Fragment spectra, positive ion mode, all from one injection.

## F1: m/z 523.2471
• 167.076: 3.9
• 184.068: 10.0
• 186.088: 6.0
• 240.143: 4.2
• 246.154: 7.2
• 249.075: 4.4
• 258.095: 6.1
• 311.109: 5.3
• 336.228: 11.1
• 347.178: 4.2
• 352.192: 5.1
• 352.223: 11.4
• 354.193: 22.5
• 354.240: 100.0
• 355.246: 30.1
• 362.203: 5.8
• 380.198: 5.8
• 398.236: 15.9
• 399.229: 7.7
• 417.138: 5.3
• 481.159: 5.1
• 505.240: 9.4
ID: Ion C25H29F2N10O+; neutral C25H28F2N10O, RDBE 16; structure open. RT 176 s.
Peak assignments: 505.240 = C25H27F2N10+ (H2O lost); 354.240 = C19H28N7+; 354.193 = C14H22F2N9+

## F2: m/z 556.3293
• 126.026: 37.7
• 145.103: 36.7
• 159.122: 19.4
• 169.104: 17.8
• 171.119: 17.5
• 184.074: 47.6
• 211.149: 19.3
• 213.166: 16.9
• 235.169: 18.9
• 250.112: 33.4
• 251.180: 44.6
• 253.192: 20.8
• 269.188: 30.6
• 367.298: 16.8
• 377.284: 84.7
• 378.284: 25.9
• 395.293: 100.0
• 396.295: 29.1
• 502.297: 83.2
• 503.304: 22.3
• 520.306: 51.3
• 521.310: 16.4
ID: Formula only (level 4): ion C29H50NO7S+; adduct uncertain. RT 265 s.
Peak assignments: 520.306 = C29H46NO5S+ (2 H2O lost); 503.304 = C26H47O7S+ (C3H3N lost); 502.297 = C29H44NO4S+ (3 H2O lost); 395.293 = C27H39O2+; 367.298 = C26H39O+; 269.188 = C19H25O+; 251.180 = C19H23+; 250.112 = C10H20NO4S+; 235.169 = C15H23O2+; 213.166 = C13H25S+; 211.149 = C16H19+; 171.119 = C10H19S+; 169.104 = C10H17S+; 145.103 = C8H17S+

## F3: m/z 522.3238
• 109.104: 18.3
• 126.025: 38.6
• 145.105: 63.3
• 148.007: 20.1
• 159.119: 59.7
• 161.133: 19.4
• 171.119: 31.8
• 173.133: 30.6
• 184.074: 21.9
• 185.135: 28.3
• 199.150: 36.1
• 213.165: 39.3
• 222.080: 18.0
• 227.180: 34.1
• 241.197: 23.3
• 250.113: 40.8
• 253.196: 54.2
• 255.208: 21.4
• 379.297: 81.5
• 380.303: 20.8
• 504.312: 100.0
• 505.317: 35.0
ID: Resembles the [M+H-2H2O]+ spectrum of Anhydroscymnol (CC(CCC1OCC1CO)C1CCC2C3C(O)CC4CC(O)CCC4(C)C3CC(O)C12C, m/z 415.3207); the precursor differs by +C2H5NO2S. That gives C29H48NO5S+. The link is tentative. RT 290 s.
Peak assignments: 504.312 = C29H46NO4S+ (H2O lost); 379.297 = C27H39O+; 241.197 = C15H29S+; 227.180 = C17H23+; 213.165 = C13H25S+; 199.150 = C12H23S+; 185.135 = C11H21S+; 173.133 = C13H17+; 171.119 = C10H19S+; 161.133 = C12H17+; 159.119 = C9H19S+; 145.105 = C8H17S+

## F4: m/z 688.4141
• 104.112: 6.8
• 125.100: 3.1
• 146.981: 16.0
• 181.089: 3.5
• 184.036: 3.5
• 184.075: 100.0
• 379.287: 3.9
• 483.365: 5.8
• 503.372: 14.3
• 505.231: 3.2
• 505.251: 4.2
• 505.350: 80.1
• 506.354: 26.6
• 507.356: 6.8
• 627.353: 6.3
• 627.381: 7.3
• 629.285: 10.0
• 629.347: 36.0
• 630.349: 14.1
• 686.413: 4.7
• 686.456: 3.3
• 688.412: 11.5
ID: Composition C33H64NNaO10P+; not identified further. Class: Glycerophospholipids. RT 407 s.
Peak assignments: 688.412 = precursor; 629.347 = C30H55NaO10P+ (C3H9N lost); 146.981 = C2H5NaO4P+

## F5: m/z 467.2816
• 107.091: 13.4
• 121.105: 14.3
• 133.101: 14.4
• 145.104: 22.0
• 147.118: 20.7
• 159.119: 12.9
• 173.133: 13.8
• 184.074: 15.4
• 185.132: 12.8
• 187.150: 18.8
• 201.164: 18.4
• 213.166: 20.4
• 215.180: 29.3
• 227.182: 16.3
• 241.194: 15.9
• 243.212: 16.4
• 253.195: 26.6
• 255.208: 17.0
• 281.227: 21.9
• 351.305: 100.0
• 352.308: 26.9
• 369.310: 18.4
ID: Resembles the [M+H-2H2O]+ spectrum of a known compound (CC(CCCC(C)(O)COS(=O)(=O)O)C1CCC2C3C(O)CC4CC(O)CCC4(C)C3CC(O)C12C, m/z 497.2931); the precursor differs by -CH2O. That gives C26H43O5S+. The scaffold is a hypothesis. RT 308 s.
Peak assignments: 351.305 = C23H43S+; 281.227 = C21H29+; 253.195 = C19H25+; 243.212 = C18H27+; 241.194 = C18H25+; 227.182 = C14H27S+; 215.180 = C16H23+; 213.166 = C13H25S+; 201.164 = C15H21+; 187.150 = C11H23S+; 185.132 = C14H17+; 173.133 = C13H17+; 145.104 = C8H17S+; 133.101 = C10H13+

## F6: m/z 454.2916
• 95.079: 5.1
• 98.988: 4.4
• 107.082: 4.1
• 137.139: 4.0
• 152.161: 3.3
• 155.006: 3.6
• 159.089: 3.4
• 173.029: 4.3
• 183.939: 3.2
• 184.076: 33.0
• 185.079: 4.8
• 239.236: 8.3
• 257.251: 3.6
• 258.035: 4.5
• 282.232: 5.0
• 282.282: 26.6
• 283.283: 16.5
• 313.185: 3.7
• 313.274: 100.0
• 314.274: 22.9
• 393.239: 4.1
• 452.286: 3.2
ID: Composition C21H45NO7P+; not identified further. Class: Glycerophospholipids. RT 352 s.
Peak assignments: 393.239 = C19H38O6P+ (C2H7NO lost); 313.274 = C19H37O3+; 239.236 = C16H31O+; 184.076 = C12H10NO+

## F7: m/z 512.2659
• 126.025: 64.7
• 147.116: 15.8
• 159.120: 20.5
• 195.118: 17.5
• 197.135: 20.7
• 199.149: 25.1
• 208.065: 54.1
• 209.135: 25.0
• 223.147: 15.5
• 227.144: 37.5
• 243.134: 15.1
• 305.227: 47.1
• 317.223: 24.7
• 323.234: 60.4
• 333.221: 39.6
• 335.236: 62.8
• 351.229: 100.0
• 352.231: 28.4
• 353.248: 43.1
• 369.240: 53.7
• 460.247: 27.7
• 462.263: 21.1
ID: Composition C26H42NO7S+; not identified further. Class: Steroids and steroid derivatives. RT 224 s.
Peak assignments: 369.240 = C24H33O3+; 351.229 = C24H31O2+; 335.236 = C24H31O+; 333.221 = C24H29O+; 323.234 = C23H31O+; 317.223 = C24H29+; 223.147 = C17H19+; 209.135 = C13H21S+; 199.149 = C15H19+; 197.135 = C12H21S+; 195.118 = C15H15+; 159.120 = C9H19S+; 147.116 = C11H15+

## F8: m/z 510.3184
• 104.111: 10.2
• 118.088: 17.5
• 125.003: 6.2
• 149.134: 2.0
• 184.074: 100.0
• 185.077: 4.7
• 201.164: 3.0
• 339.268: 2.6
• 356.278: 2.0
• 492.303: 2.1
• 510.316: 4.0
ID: Composition C24H49NO8P+; not identified further. Class: Glycerophospholipids. RT 304 s.

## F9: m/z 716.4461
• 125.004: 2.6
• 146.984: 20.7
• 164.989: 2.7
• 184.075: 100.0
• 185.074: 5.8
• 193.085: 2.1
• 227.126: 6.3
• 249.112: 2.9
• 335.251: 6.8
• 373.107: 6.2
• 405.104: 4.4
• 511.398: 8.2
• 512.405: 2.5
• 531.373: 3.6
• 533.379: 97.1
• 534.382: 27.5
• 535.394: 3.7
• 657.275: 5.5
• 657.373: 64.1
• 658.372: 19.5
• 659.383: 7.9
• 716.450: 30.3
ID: Composition C35H68NNaO10P+; not identified further. Another ion of the same compound would help confirm this. RT 415 s.
Peak assignments: 716.450 = precursor; 658.372 = C31H58NNaO10P+ (C4H10 lost); 657.373 = C32H59NaO10P+ (C3H9N lost); 184.075 = C12H10NO+; 146.984 = C4H4O4P+

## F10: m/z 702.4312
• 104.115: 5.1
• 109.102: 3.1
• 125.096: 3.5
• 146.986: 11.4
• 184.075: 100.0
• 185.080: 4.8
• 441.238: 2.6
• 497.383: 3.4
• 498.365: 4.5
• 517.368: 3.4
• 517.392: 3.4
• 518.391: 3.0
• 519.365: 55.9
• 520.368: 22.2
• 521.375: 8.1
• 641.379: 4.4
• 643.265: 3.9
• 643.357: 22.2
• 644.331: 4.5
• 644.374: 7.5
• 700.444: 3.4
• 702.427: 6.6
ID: Composition C34H66NNaO10P+; not identified further. Class: Glycerophospholipids. RT 420 s.
Peak assignments: 702.427 = precursor; 643.357 = C31H57NaO10P+ (C3H9N lost); 641.379 = C32H59NaO9P+ (C2H7NO lost); 184.075 = C12H10NO+

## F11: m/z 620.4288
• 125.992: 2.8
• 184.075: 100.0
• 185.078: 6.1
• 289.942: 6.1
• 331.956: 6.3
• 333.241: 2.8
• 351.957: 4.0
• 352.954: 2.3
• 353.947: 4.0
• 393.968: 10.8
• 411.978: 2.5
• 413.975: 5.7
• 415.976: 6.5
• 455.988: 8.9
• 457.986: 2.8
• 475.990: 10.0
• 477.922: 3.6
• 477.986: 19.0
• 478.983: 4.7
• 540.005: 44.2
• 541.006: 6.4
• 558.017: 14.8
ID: [M+H]+ of PC 24:1, C32H62NO8P (rule-based lipid annotation). Only the total of carbons and double bonds is known. RT 434 s.
Peak assignments: 184.075 = C12H10NO+

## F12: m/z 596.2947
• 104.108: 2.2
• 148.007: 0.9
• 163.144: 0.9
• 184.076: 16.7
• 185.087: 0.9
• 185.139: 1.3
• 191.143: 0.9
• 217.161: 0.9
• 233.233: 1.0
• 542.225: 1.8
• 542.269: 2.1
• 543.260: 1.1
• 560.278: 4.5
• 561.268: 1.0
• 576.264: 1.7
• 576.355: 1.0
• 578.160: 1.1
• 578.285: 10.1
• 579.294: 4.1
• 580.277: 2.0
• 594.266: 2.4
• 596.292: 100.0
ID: Formula only (level 4): C31H36F3N7O2, [M+H]+. RT 294 s.
Peak assignments: 596.292 = precursor; 578.285 = C31H35F3N7O+ (H2O lost); 560.278 = C31H33F3N7+ (2 H2O lost); 542.269 = C29H35F3N5O2+ (C2H2N2 lost); 233.233 = C11H29N4O+; 217.161 = C12H22FO2+; 185.139 = C8H17N4O+; 185.087 = C9H11F2N2+; 163.144 = C7H19N2O2+; 104.108 = C5H14NO+

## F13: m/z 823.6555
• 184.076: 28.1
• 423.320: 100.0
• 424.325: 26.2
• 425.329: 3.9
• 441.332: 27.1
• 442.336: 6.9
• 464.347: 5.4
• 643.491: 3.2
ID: Composition C54H88NaO4+; not identified further. Class: Steroids and steroid derivatives. RT 479 s.
Peak assignments: 423.320 = C27H44NaO2+

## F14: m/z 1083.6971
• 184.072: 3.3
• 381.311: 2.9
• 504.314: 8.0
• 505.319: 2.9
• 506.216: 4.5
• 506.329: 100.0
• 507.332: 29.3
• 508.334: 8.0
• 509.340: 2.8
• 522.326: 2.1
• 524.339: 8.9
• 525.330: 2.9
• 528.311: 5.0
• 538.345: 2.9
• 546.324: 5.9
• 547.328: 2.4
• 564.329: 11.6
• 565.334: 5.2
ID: Composition C58H103N2O12S2+; not identified further. Class: Steroids and steroid derivatives. RT 325 s.
Candidates for C29H51NO6S [2M+H]+, with the chance of each: 3alpha,7alpha-dihydroxy-5beta-cholestan-26-oyl taurine, CC(CCCC(C)C1CCC2C3C(O)CC4CC(O)CCC4(C)C3CCC12C)C(=O)NCCS(=O)(=O)O (30%); not listed (70%)

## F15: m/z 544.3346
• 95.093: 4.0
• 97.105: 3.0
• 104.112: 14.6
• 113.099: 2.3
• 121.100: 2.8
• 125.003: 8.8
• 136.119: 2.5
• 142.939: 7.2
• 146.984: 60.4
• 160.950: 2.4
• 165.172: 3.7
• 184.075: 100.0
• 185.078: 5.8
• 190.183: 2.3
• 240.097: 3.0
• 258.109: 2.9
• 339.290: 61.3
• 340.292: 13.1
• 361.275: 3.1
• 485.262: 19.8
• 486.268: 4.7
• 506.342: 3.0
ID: Composition C26H52NNaO7P+; not identified further. Class: Glycerophospholipids. RT 357 s.
Peak assignments: 485.262 = C23H43NaO7P+ (C3H9N lost); 339.290 = C21H39O3+; 184.075 = C12H10NO+; 146.984 = C4H4O4P+

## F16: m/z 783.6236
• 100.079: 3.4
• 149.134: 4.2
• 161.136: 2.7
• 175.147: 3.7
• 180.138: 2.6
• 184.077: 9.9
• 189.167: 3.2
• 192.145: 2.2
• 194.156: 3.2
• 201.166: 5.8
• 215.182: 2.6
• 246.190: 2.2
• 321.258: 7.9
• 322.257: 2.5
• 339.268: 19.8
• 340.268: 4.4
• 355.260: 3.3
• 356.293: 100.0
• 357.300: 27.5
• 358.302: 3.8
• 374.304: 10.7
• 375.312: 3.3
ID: Composition C48H83N2O6+; not identified further. Class: Steroids and steroid derivatives. RT 306 s.
Candidates for C24H41NO3 [2M+H]+, with the chance of each: CC(CCC(N)=O)C1CCC2C3CC(O)C4CC(O)CCC4(C)C3CCC12C (in silico) (17%); CC(CCC(N)=O)C1CCC2C3C(O)CC4CC(O)CCC4(C)C3CCC12C (14%); not listed (69%)
Peak assignments: 374.304 = C24H40NO2+; 357.300 = C21H41O4+; 356.293 = C24H38NO+; 339.268 = C24H35O+; 321.258 = C24H33+; 184.077 = C12H10NO+

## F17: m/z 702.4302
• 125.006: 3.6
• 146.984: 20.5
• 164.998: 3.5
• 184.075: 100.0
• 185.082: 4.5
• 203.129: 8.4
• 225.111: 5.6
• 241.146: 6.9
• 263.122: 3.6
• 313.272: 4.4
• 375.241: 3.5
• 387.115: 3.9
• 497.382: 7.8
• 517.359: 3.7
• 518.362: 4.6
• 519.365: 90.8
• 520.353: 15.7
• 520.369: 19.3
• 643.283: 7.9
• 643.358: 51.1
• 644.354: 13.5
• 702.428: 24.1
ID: Composition C34H66NNaO10P+; not identified further. Class: Glycerophospholipids. RT 394 s.
Peak assignments: 702.428 = precursor; 644.354 = C30H56NNaO10P+ (C4H10 lost); 643.358 = C31H57NaO10P+ (C3H9N lost); 520.353 = C28H52NNaO4P+; 313.272 = C19H37O3+; 225.111 = C12H17O4+; 185.082 = C9H13O4+; 184.075 = C12H10NO+; 146.984 = C4H4O4P+

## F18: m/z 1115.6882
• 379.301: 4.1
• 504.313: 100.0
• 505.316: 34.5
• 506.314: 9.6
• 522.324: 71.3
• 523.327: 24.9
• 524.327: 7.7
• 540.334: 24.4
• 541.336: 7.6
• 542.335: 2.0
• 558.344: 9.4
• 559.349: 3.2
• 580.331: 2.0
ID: Composition C58H103N2O14S2+; not identified further. RT 291 s.
Candidates for C29H51NO7S [2M+H]+, with the chance of each: CC(CCCC(C)C1CCC2C3C(O)CC4CC(O)CCC4(C)C3CC(O)C12C)C(=O)NCCS(=O)(=O)O (30%); CC(CCCC(C)C1CCC2C3C(O)CC4CC(O)CC(O)C4(C)C3CCC12C)C(=O)NCCS(=O)(=O)O (4%); not listed (66%)

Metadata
Source given for the study: animalia
Acquired on: maXis
Preparation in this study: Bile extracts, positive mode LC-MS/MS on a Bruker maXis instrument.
Material: bile
Method: positive mode LC-MS/MS, maXis
Project: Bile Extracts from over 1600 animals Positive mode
Tags: Bile Acids, Animals, Bile Salts
Repository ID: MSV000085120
